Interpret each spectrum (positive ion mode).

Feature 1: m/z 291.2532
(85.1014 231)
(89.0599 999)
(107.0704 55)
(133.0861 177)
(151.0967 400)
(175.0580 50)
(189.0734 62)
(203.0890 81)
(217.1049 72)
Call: C16H35O4+; most likely C16H34O4 as [M+H]+. No structure assigned. Class: Organooxygen compounds. Confidence 0.97. It comes off at 626 s.
Chance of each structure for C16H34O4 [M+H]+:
- 2-[2-(2-decoxyethoxy)ethoxy]ethanol, CCCCCCCCCCOCCOCCOCCO 0.30
- 2-[2-[2-(8-methylnonoxy)ethoxy]ethoxy]ethanol, CC(C)CCCCCCCOCCOCCOCCO 0.16
- 2-[2-[2-(7-methylnonoxy)ethoxy]ethoxy]ethanol, CCC(C)CCCCCCOCCOCCOCCO 0.06
- 2-[2-[2-(3-methylnonoxy)ethoxy]ethoxy]ethanol, CCCCCCC(C)CCOCCOCCOCCO 0.06
- something else 0.42
Assigned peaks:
- 151.0967 C6H15O4+ (C10H20 lost)
- 107.0704 C4H11O3+ (C12H24O lost)
- 85.1014 C6H13+

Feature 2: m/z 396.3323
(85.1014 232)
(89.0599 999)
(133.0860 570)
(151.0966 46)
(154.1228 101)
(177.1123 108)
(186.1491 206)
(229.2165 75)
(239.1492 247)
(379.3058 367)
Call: Ion formula C20H46NO6+; adduct and structure open. Class: Organooxygen compounds. Confidence 1.00. It comes off at 627 s.
Assigned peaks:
- 379.3058 C20H43O6+ (NH3 lost)
- 239.1492 C10H23O6+ (C10H23N lost)
- 186.1491 C10H20NO2+
- 177.1123 C8H17O4+
- 154.1228 C9H16NO+
- 151.0966 C6H15O4+
- 133.0860 C6H13O3+
- 89.0599 C4H9O2+
- 85.1014 C6H13+

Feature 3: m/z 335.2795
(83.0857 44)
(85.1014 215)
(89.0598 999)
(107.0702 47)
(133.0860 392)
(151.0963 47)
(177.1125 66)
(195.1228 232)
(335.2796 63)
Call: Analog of Tetraethyleneglycol monobutyl ether (CCCCOCCOCCOCCOCCO); mass difference +84.0939, +C6H12. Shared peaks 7, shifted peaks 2. So [M+H]+ of C18H38O5. The link is tentative. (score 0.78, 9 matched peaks). It comes off at 627 s.
Assigned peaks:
- 335.2796 C18H39O5+ (precursor)
- 195.1228 C8H19O5+ (C10H20 lost)
- 151.0963 C6H15O4+ (C12H24O lost)
- 107.0702 C4H11O3+
- 83.0857 C6H11+

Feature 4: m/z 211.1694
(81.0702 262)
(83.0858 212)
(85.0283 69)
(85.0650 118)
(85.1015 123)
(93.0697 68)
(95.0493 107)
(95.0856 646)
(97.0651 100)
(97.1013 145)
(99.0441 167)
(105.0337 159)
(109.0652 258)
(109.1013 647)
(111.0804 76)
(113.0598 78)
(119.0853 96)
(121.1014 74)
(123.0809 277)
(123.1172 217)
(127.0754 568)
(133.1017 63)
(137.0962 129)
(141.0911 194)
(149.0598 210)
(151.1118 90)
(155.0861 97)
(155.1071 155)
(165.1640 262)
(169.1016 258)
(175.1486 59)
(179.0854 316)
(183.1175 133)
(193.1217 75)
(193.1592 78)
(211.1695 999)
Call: Ion formula C13H23O2+; adduct and structure open. Confidence 1.00. It comes off at 612 s.
Assigned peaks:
- 211.1695 C13H23O2+ (precursor)
- 193.1592 C13H21O+ (H2O lost)
- 175.1486 C13H19+ (2 H2O lost)
- 165.1640 C12H21+ (CH2O2 lost)
- 155.1071 C9H15O2+ (C4H8 lost)
- 151.1118 C10H15O+ (C3H8O lost)
- 141.0911 C8H13O2+ (C5H10 lost)
- 137.0962 C9H13O+ (C4H10O lost)
- 133.1017 C10H13+ (C3H10O2 lost)
- 127.0754 C7H11O2+ (C6H12 lost)
- 123.1172 C9H15+ (C4H8O2 lost)
- 123.0809 C8H11O+ (C5H12O lost)
- 121.1014 C9H13+ (C4H10O2 lost)
- 113.0598 C6H9O2+ (C7H14 lost)
- 111.0804 C7H11O+ (C6H12O lost)
- 109.1013 C8H13+ (C5H10O2 lost)
- 109.0652 C7H9O+ (C6H14O lost)
- 99.0441 C5H7O2+ (C8H16 lost)
- 97.1013 C7H13+ (C6H10O2 lost)
- 97.0651 C6H9O+ (C7H14O lost)
- 95.0856 C7H11+ (C6H12O2 lost)
- 95.0493 C6H7O+ (C7H16O lost)
- 93.0697 C7H9+ (C6H14O2 lost)
- 85.1015 C6H13+ (C7H10O2 lost)
- 85.0650 C5H9O+ (C8H14O lost)
- 85.0283 C4H5O2+ (C9H18 lost)
- 83.0858 C6H11+ (C7H12O2 lost)
- 81.0702 C6H9+ (C7H14O2 lost)

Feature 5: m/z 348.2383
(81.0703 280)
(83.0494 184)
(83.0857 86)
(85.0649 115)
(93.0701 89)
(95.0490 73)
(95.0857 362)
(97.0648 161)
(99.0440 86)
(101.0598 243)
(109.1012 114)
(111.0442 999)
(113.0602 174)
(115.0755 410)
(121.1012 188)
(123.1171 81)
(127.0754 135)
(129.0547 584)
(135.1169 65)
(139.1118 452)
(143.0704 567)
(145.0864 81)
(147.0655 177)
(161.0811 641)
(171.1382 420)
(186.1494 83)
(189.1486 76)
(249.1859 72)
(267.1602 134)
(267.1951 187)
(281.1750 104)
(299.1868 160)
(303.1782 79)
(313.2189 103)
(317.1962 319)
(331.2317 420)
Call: C17H34NO6+; most likely C17H30O6 as [M+NH4]+. No structure assigned. Class: Fatty Acyls. Confidence 0.97. It comes off at 617 s.
Assigned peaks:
- 317.1962 C16H29O6+ (CH5N lost)
- 281.1750 C16H25O4+ (CH9NO2 lost)
- 267.1951 C16H27O3+ (CH7NO3 lost)
- 267.1602 C15H23O4+ (C2H11NO2 lost)
- 249.1859 C16H25O2+ (CH9NO4 lost)
- 189.1486 C10H21O3+ (C7H13NO3 lost)
- 186.1494 C10H20NO2+ (C7H14O4 lost)
- 171.1382 C10H19O2+ (C7H15NO4 lost)
- 161.0811 C7H13O4+ (C10H21NO2 lost)
- 147.0655 C6H11O4+
- 145.0864 C7H13O3+
- 143.0704 C7H11O3+
- 139.1118 C9H15O+
- 135.1169 C10H15+
- 129.0547 C6H9O3+
- 127.0754 C7H11O2+
- 123.1171 C9H15+
- 121.1012 C9H13+
- 115.0755 C6H11O2+
- 113.0602 C6H9O2+
- 111.0442 C6H7O2+
- 109.1012 C8H13+
- 101.0598 C5H9O2+
- 99.0440 C5H7O2+
- 97.0648 C6H9O+
- 95.0857 C7H11+
- 95.0490 C6H7O+
- 93.0701 C7H9+
- 85.0649 C5H9O+
- 83.0857 C6H11+
- 83.0494 C5H7O+
- 81.0703 C6H9+

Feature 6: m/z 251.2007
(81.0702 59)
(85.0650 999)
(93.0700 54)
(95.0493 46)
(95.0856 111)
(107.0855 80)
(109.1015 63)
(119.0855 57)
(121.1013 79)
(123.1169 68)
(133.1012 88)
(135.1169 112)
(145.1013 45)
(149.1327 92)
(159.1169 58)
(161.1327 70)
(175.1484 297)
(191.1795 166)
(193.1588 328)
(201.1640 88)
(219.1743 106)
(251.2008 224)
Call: Ion formula C16H27O2+; adduct and structure open. Confidence 1.00. It comes off at 624 s.
Assigned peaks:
- 251.2008 C16H27O2+ (precursor)
- 219.1743 C15H23O+ (CH4O lost)
- 201.1640 C15H21+ (CH6O2 lost)
- 193.1588 C13H21O+ (C3H6O lost)
- 191.1795 C14H23+ (C2H4O2 lost)
- 175.1484 C13H19+ (C3H8O2 lost)
- 161.1327 C12H17+ (C4H10O2 lost)
- 149.1327 C11H17+ (C5H10O2 lost)
- 135.1169 C10H15+ (C6H12O2 lost)
- 133.1012 C10H13+ (C6H14O2 lost)
- 123.1169 C9H15+ (C7H12O2 lost)
- 121.1013 C9H13+ (C7H14O2 lost)
- 119.0855 C9H11+ (C7H16O2 lost)
- 109.1015 C8H13+ (C8H14O2 lost)
- 107.0855 C8H11+ (C8H16O2 lost)
- 95.0856 C7H11+ (C9H16O2 lost)
- 95.0493 C6H7O+ (C10H20O lost)
- 93.0700 C7H9+ (C9H18O2 lost)
- 85.0650 C5H9O+ (C11H18O lost)
- 81.0702 C6H9+ (C10H18O2 lost)

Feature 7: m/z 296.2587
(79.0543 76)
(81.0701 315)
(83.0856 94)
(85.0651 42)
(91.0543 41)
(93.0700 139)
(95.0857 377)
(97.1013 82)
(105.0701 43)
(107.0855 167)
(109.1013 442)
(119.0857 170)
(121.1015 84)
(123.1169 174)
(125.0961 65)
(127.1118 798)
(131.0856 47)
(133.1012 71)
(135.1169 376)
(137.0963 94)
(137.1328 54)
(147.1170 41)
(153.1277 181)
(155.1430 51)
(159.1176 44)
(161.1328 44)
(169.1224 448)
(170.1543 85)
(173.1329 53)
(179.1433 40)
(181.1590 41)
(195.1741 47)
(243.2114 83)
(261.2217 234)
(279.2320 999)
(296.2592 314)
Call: Ion formula C18H34NO2+; adduct and structure open. Confidence 0.98. It comes off at 618 s.
Assigned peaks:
- 296.2592 C18H34NO2+ (precursor)
- 279.2320 C18H31O2+ (NH3 lost)
- 261.2217 C18H29O+ (H2O + NH3 lost)
- 243.2114 C18H27+ (2 H2O + NH3 lost)
- 195.1741 C13H23O+ (C5H11NO lost)
- 181.1590 C12H21O+ (C6H13NO lost)
- 179.1433 C12H19O+ (C6H15NO lost)
- 170.1543 C10H20NO+ (C8H14O lost)
- 169.1224 C10H17O2+ (C8H17N lost)
- 161.1328 C12H17+ (C6H17NO2 lost)
- 159.1176 C12H15+ (C6H19NO2 lost)
- 155.1430 C10H19O+ (C8H15NO lost)
- 153.1277 C10H17O+ (C8H17NO lost)
- 147.1170 C11H15+ (C7H19NO2 lost)
- 137.1328 C10H17+ (C8H17NO2 lost)
- 137.0963 C9H13O+ (C9H21NO lost)
- 135.1169 C10H15+ (C8H19NO2 lost)
- 133.1012 C10H13+ (C8H21NO2 lost)
- 131.0856 C10H11+ (C8H23NO2 lost)
- 127.1118 C8H15O+ (C10H19NO lost)
- 125.0961 C8H13O+ (C10H21NO lost)
- 123.1169 C9H15+ (C9H19NO2 lost)
- 121.1015 C9H13+ (C9H21NO2 lost)
- 119.0857 C9H11+ (C9H23NO2 lost)
- 109.1013 C8H13+ (C10H21NO2 lost)
- 107.0855 C8H11+ (C10H23NO2 lost)
- 105.0701 C8H9+ (C10H25NO2 lost)
- 97.1013 C7H13+ (C11H21NO2 lost)
- 95.0857 C7H11+
- 93.0700 C7H9+
- 91.0543 C7H7+
- 85.0651 C5H9O+
- 83.0856 C6H11+
- 81.0701 C6H9+
- 79.0543 C6H7+

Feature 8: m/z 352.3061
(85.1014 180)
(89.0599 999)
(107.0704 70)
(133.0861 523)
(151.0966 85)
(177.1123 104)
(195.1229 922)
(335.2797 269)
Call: C18H42NO5+; most likely C18H38O5 as [M+NH4]+. No structure assigned. Confidence 0.99. It comes off at 626 s.
Chance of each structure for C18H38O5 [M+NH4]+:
- 2-[2-[2-(2-decoxyethoxy)ethoxy]ethoxy]ethanol, CCCCCCCCCCOCCOCCOCCOCCO 0.37
- 2-[2-[2-[2-(8-methylnonoxy)ethoxy]ethoxy]ethoxy]ethanol, CC(C)CCCCCCCOCCOCCOCCOCCO 0.05
- something else 0.58
Assigned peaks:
- 335.2797 C18H39O5+ (NH3 lost)
- 195.1229 C8H19O5+ (C10H23N lost)
- 151.0966 C6H15O4+
- 107.0704 C4H11O3+
- 85.1014 C6H13+

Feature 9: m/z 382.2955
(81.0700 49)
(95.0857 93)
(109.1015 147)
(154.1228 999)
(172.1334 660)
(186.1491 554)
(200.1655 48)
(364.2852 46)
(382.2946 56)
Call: Ion formula C22H40NO4+; adduct and structure open. Confidence 0.97. It comes off at 617 s.
Assigned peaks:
- 382.2946 C22H40NO4+ (precursor)
- 364.2852 C22H38NO3+ (H2O lost)
- 200.1655 C11H22NO2+ (C11H18O2 lost)
- 186.1491 C10H20NO2+ (C12H20O2 lost)
- 172.1334 C9H18NO2+
- 154.1228 C9H16NO+
- 109.1015 C8H13+
- 95.0857 C7H11+
- 81.0700 C6H9+

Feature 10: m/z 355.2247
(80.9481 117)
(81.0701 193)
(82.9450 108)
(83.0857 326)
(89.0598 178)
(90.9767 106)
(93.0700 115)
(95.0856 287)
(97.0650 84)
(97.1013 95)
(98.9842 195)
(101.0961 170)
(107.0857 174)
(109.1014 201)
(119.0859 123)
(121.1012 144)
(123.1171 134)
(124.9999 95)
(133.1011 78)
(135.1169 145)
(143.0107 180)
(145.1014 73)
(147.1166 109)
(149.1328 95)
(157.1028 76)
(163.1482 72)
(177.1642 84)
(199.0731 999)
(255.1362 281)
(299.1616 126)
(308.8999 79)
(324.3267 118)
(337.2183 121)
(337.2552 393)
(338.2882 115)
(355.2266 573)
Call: C16H36O6P+; most likely C16H35O6P as [M+H]+. No structure assigned. Class: Organic phosphoric acids and derivatives. Confidence 0.92. It comes off at 627 s.
Chance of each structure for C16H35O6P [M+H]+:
- CCCCOCCOP(=O)(OCCCC)OCCOCCCC (in silico) 0.22
- something else 0.78
Assigned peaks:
- 355.2266 C16H36O6P+ (precursor)
- 299.1616 C12H28O6P+ (C4H8 lost)
- 255.1362 C10H24O5P+ (C6H12O lost)
- 199.0731 C6H16O5P+ (C10H20O lost)
- 177.1642 C13H21+ (C3H15O6P lost)
- 163.1482 C12H19+ (C4H17O6P lost)
- 149.1328 C11H17+
- 147.1166 C11H15+
- 145.1014 C11H13+
- 143.0107 C2H8O5P+
- 135.1169 C10H15+
- 133.1011 C10H13+
- 124.9999 C2H6O4P+
- 123.1171 C9H15+
- 121.1012 C9H13+
- 119.0859 C9H11+
- 109.1014 C8H13+
- 107.0857 C8H11+
- 101.0961 C6H13O+
- 98.9842 H4O4P+
- 97.1013 C7H13+
- 97.0650 C6H9O+
- 95.0856 C7H11+
- 93.0700 C7H9+
- 89.0598 C4H9O2+
- 83.0857 C6H11+
- 81.0701 C6H9+

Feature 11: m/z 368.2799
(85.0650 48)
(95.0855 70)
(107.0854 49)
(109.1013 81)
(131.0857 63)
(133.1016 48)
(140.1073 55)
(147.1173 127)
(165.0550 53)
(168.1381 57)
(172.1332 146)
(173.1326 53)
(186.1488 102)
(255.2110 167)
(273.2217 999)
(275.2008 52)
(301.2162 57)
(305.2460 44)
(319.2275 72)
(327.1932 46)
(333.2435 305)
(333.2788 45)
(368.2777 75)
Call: Ion formula C21H38NO4+; adduct and structure open. Class: Prenol lipids. Confidence 1.00. It comes off at 628 s.
Assigned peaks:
- 368.2777 C21H38NO4+ (precursor)
- 333.2435 C21H33O3+ (H2O + NH3 lost)
- 319.2275 C20H31O3+ (CH7NO lost)
- 301.2162 C20H29O2+ (CH9NO2 lost)
- 275.2008 C18H27O2+ (C3H11NO2 lost)
- 273.2217 C19H29O+ (C2H9NO3 lost)
- 255.2110 C19H27+ (C2H11NO4 lost)
- 186.1488 C10H20NO2+ (C11H18O2 lost)
- 173.1326 C13H17+ (C8H21NO4 lost)
- 172.1332 C9H18NO2+ (C12H20O2 lost)
- 168.1381 C10H18NO+
- 165.0550 C9H9O3+
- 147.1173 C11H15+
- 133.1016 C10H13+
- 131.0857 C10H11+
- 109.1013 C8H13+
- 107.0854 C8H11+
- 95.0855 C7H11+
- 85.0650 C5H9O+

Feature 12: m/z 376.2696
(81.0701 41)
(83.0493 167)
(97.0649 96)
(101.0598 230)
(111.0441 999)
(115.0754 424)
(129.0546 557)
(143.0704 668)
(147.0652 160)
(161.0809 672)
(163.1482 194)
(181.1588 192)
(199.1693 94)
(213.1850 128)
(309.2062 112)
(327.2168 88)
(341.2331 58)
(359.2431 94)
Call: C19H38NO6+; most likely C19H34O6 as [M+NH4]+. No structure assigned. Class: Fatty Acyls. Confidence 1.00. It comes off at 616 s.
Assigned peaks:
- 359.2431 C19H35O6+ (NH3 lost)
- 341.2331 C19H33O5+ (H2O + NH3 lost)
- 327.2168 C18H31O5+ (CH7NO lost)
- 309.2062 C18H29O4+ (CH9NO2 lost)
- 213.1850 C13H25O2+ (C6H13NO4 lost)
- 199.1693 C12H23O2+ (C7H15NO4 lost)
- 181.1588 C12H21O+ (C7H17NO5 lost)
- 163.1482 C12H19+
- 161.0809 C7H13O4+
- 147.0652 C6H11O4+
- 143.0704 C7H11O3+
- 129.0546 C6H9O3+
- 115.0754 C6H11O2+
- 111.0441 C6H7O2+
- 101.0598 C5H9O2+
- 97.0649 C6H9O+
- 83.0493 C5H7O+
- 81.0701 C6H9+

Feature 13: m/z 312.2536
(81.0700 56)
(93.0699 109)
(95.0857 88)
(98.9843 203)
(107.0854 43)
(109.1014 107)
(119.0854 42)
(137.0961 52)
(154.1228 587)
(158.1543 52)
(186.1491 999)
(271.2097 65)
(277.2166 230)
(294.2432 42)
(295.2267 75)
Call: Ion formula C18H34NO3+; adduct and structure open. Confidence 0.98. It comes off at 623 s.
Assigned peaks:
- 295.2267 C18H31O3+ (NH3 lost)
- 294.2432 C18H32NO2+ (H2O lost)
- 277.2166 C18H29O2+ (H2O + NH3 lost)
- 186.1491 C10H20NO2+ (C8H14O lost)
- 158.1543 C9H20NO+ (C9H14O2 lost)
- 154.1228 C9H16NO+ (C9H18O2 lost)
- 137.0961 C9H13O+ (C9H21NO2 lost)
- 119.0854 C9H11+ (C9H23NO3 lost)
- 109.1014 C8H13+
- 107.0854 C8H11+
- 95.0857 C7H11+
- 93.0699 C7H9+
- 81.0700 C6H9+

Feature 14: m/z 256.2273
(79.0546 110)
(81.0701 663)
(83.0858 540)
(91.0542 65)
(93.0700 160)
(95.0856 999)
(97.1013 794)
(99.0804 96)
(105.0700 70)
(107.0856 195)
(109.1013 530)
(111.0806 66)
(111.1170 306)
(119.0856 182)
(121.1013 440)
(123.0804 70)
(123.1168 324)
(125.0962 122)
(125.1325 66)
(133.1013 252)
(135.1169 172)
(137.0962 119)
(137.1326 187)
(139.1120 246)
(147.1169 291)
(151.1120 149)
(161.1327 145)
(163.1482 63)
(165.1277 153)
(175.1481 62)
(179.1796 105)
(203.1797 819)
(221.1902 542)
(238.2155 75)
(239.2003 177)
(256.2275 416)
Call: Ion formula C15H30NO2+; adduct and structure open. Confidence 0.99. It comes off at 612 s.
Assigned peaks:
- 256.2275 C15H30NO2+ (precursor)
- 239.2003 C15H27O2+ (NH3 lost)
- 221.1902 C15H25O+ (H2O + NH3 lost)
- 203.1797 C15H23+ (2 H2O + NH3 lost)
- 179.1796 C13H23+ (C2H7NO2 lost)
- 175.1481 C13H19+ (C2H11NO2 lost)
- 163.1482 C12H19+ (C3H11NO2 lost)
- 161.1327 C12H17+ (C3H13NO2 lost)
- 139.1120 C9H15O+ (C6H15NO lost)
- 137.1326 C10H17+ (C5H13NO2 lost)
- 137.0962 C9H13O+ (C6H17NO lost)
- 135.1169 C10H15+ (C5H15NO2 lost)
- 133.1013 C10H13+ (C5H17NO2 lost)
- 125.1325 C9H17+ (C6H13NO2 lost)
- 125.0962 C8H13O+ (C7H17NO lost)
- 123.1168 C9H15+ (C6H15NO2 lost)
- 123.0804 C8H11O+ (C7H19NO lost)
- 121.1013 C9H13+ (C6H17NO2 lost)
- 119.0856 C9H11+ (C6H19NO2 lost)
- 111.1170 C8H15+ (C7H15NO2 lost)
- 111.0806 C7H11O+ (C8H19NO lost)
- 109.1013 C8H13+ (C7H17NO2 lost)
- 107.0856 C8H11+ (C7H19NO2 lost)
- 105.0700 C8H9+ (C7H21NO2 lost)
- 99.0804 C6H11O+ (C9H19NO lost)
- 97.1013 C7H13+ (C8H17NO2 lost)
- 95.0856 C7H11+ (C8H19NO2 lost)
- 93.0700 C7H9+ (C8H21NO2 lost)
- 91.0542 C7H7+ (C8H23NO2 lost)
- 83.0858 C6H11+ (C9H19NO2 lost)
- 81.0701 C6H9+ (C9H21NO2 lost)
- 79.0546 C6H7+ (C9H23NO2 lost)

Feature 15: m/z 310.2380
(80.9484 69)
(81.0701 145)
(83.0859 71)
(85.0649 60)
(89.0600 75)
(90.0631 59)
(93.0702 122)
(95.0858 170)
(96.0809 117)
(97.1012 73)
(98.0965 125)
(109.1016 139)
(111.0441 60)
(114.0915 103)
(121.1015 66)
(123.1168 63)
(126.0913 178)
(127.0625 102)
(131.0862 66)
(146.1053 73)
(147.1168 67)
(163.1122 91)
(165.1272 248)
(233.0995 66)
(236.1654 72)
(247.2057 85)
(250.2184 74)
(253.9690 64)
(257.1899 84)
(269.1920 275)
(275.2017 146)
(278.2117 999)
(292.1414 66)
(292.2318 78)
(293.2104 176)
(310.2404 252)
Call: Ion formula C18H32NO3+; adduct and structure open. Confidence 1.00. It comes off at 621 s.
Assigned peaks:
- 310.2404 C18H32NO3+ (precursor)
- 278.2117 C17H28NO2+ (CH4O lost)
- 275.2017 C18H27O2+ (H2O + NH3 lost)
- 257.1899 C18H25O+ (2 H2O + NH3 lost)
- 247.2057 C17H27O+ (CH5NO2 lost)
- 236.1654 C14H22NO2+ (C4H10O lost)
- 165.1272 C11H17O+ (C7H15NO2 lost)
- 163.1122 C11H15O+ (C7H17NO2 lost)
- 147.1168 C11H15+ (C7H17NO3 lost)
- 131.0862 C10H11+ (C8H21NO3 lost)
- 126.0913 C7H12NO+ (C11H20O2 lost)
- 123.1168 C9H15+ (C9H17NO3 lost)
- 121.1015 C9H13+ (C9H19NO3 lost)
- 114.0915 C6H12NO+ (C12H20O2 lost)
- 111.0441 C6H7O2+ (C12H25NO lost)
- 109.1016 C8H13+
- 98.0965 C6H12N+
- 97.1012 C7H13+
- 96.0809 C6H10N+
- 95.0858 C7H11+
- 93.0702 C7H9+
- 85.0649 C5H9O+
- 83.0859 C6H11+
- 81.0701 C6H9+

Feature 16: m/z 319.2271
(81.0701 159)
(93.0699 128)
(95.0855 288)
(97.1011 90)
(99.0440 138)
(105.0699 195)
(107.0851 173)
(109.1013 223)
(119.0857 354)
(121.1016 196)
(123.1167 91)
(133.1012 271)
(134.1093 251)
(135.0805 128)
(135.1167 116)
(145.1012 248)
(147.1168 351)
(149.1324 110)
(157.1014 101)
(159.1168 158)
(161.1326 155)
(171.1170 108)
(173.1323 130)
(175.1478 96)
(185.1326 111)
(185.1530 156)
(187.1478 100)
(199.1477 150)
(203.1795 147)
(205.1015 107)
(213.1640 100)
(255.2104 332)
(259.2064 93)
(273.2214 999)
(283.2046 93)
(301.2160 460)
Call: Not annotated. It comes off at 615 s.

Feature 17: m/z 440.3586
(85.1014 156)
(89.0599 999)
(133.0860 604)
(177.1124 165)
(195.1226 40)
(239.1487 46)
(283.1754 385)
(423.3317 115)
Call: C22H50NO7+; most likely C22H46O7 as [M+NH4]+. No structure assigned. Class: Organooxygen compounds. Confidence 0.98. It comes off at 624 s.
Chance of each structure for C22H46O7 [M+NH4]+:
- CCCCCCCCCCOCCOCCOCCOCCOCCOCCO 0.45
- CC(C)CCCCCCCOCCOCCOCCOCCOCCOCCO 0.06
- something else 0.49
Assigned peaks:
- 423.3317 C22H47O7+ (NH3 lost)
- 283.1754 C12H27O7+ (C10H23N lost)
- 239.1487 C10H23O6+
- 195.1226 C8H19O5+
- 177.1124 C8H17O4+
- 133.0860 C6H13O3+
- 89.0599 C4H9O2+
- 85.1014 C6H13+

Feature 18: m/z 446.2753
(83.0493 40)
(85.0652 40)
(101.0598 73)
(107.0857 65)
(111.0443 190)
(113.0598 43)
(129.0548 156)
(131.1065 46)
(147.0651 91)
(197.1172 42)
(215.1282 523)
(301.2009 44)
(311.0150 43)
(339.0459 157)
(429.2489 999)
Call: Ion formula C22H40NO8+; adduct and structure open. Confidence 1.00. It comes off at 621 s.
Assigned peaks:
- 429.2489 C22H37O8+ (NH3 lost)
- 301.2009 C16H29O5+ (C6H11NO3 lost)
- 215.1282 C11H19O4+
- 197.1172 C11H17O3+
- 147.0651 C6H11O4+
- 131.1065 C7H15O2+
- 129.0548 C6H9O3+
- 113.0598 C6H9O2+
- 111.0443 C6H7O2+
- 107.0857 C8H11+
- 101.0598 C5H9O2+
- 85.0652 C5H9O+
- 83.0493 C5H7O+

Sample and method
Source given for the study: environmental samples
Instrument: Q Exactive
Setting: coral reef
Material: reef water dissolved organic matter
Dataset: Moorea2021 Diel PearlJam Recharge
Accession: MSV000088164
